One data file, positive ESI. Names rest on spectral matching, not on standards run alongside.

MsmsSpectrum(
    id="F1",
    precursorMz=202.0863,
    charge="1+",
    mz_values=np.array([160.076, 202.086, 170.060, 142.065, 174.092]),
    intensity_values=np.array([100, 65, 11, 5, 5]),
    ion=["C10H10NO+ (loss of C2H2O)", "C12H12NO2+ (precursor)", "C11H8NO+ (loss of CH4O)", "C10H8N+ (loss of C2H4O2)", "C11H12NO+ (loss of CO)"]
)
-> Ion formula C12H12NO2+; adduct and structure open. Likely class: Indoles and derivatives. Retention 5.8 min.

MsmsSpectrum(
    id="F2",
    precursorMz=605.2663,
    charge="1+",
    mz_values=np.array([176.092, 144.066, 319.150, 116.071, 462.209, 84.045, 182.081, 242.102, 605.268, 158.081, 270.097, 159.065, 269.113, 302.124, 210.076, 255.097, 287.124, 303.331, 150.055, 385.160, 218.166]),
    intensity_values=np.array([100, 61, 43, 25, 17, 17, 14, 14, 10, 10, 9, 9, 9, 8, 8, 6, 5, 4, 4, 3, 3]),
    ion=["C7H14NO4+", "C6H10NO3+", "C13H23N2O7+", "C5H10NO2+", "C19H32N3O10+", "C4H6NO+", "C9H12NO3+", "C11H16NO5+", "C25H41N4O13+ (precursor)", "C7H12NO3+", "C12H16NO6+", "C7H11O4+", "C12H17N2O5+", "C13H20NO7+", "C10H12NO4+", "C11H15N2O5+", "C12H19N2O6+", "", "C8H8NO2+", "", ""]
)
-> Likely formula C25H40N4O13 ([M+H]+, ion C25H41N4O13+). Likely class: Carboxylic acids and derivatives. Retention 5.8 min.
Structure candidates for C25H40N4O13 [M+H]+, most likely first: 0.15 COC(=O)CCC(NC(=O)CCC(NC(=O)CCC(NC(=O)CCC(N)C(=O)OC)C(=O)OC)C(=O)OC)C(=O)OC (in silico); 0.85 not listed

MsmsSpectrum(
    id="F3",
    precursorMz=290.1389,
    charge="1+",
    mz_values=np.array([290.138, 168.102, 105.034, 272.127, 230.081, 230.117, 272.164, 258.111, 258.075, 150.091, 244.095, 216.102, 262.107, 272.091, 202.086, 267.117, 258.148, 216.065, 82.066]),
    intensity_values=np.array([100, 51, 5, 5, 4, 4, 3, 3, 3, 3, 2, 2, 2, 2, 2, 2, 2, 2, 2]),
    ion=["C16H20NO4+ (precursor)", "C9H14NO2+", "C7H5O+", "", "", "", "", "", "", "C9H12NO+", "", "", "", "", "", "", "", "", "C5H8N+"]
)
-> Level 3: C16H19NO4 | [M+H]+ | Benzoylecgonine or isomer | CN1C2CCC1C(C(=O)O)C(OC(=O)c1ccccc1)C2. Belongs to Benzenoids / Benzene and substituted derivatives. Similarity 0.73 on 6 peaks. Retention 5.8 min.

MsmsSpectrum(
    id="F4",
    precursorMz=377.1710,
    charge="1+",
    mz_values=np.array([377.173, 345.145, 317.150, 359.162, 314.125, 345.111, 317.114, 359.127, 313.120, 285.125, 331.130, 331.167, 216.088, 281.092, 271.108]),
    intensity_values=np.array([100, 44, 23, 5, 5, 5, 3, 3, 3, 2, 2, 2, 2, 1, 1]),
    ion=["C19H25N2O6+ (precursor)", "C18H21N2O5+ (loss of CH4O)", "C17H21N2O4+ (loss of C2H4O2)", "C19H23N2O5+ (loss of H2O)", "", "", "C16H17N2O5+ (loss of C3H8O)", "", "C17H17N2O4+ (loss of C2H8O2)", "", "C17H19N2O5+ (loss of C2H6O)", "", "", "", ""]
)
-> Ion formula C19H25N2O6+; adduct and structure open. Retention 5.9 min.

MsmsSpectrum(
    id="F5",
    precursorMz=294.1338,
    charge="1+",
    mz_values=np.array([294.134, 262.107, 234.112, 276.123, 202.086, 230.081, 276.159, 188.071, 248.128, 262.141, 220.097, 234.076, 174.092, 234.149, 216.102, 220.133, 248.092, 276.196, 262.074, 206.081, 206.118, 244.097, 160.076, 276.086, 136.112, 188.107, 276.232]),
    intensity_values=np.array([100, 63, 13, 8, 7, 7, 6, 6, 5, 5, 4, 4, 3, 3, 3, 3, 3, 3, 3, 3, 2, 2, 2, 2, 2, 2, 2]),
    ion=["C15H20NO5+ (precursor)", "C14H16NO4+ (loss of CH4O)", "C13H16NO3+ (loss of C2H4O2)", "C15H18NO4+ (loss of H2O)", "C12H12NO2+ (loss of C3H8O3)", "C13H12NO3+ (loss of C2H8O2)", "", "C11H10NO2+", "C14H18NO3+ (loss of CH2O2)", "", "C12H14NO3+ (loss of C3H6O2)", "C12H12NO4+ (loss of C3H8O)", "C11H12NO+", "", "C13H14NO2+ (loss of C2H6O3)", "C13H18NO2+ (loss of C2H2O3)", "C13H14NO4+ (loss of C2H6O)", "", "", "C11H12NO3+ (loss of C4H8O2)", "", "", "", "", "", "", ""]
)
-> Likely formula C15H19NO5 ([M+H]+, ion C15H20NO5+). Retention 5.9 min.

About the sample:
Listed for the study as a whole: Synechococcus, environmental samples
Mass spectrometer: Orbitrap QExactive HF
Preparation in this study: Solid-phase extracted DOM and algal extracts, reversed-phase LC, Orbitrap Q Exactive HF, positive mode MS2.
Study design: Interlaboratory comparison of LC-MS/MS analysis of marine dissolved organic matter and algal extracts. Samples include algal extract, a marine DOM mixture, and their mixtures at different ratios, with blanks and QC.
Material: mixture of algal extract and marine DOM
Study: DOM Interlab-LCMS 2021 - lab15
Keywords: DOM, Interlab Study
Repository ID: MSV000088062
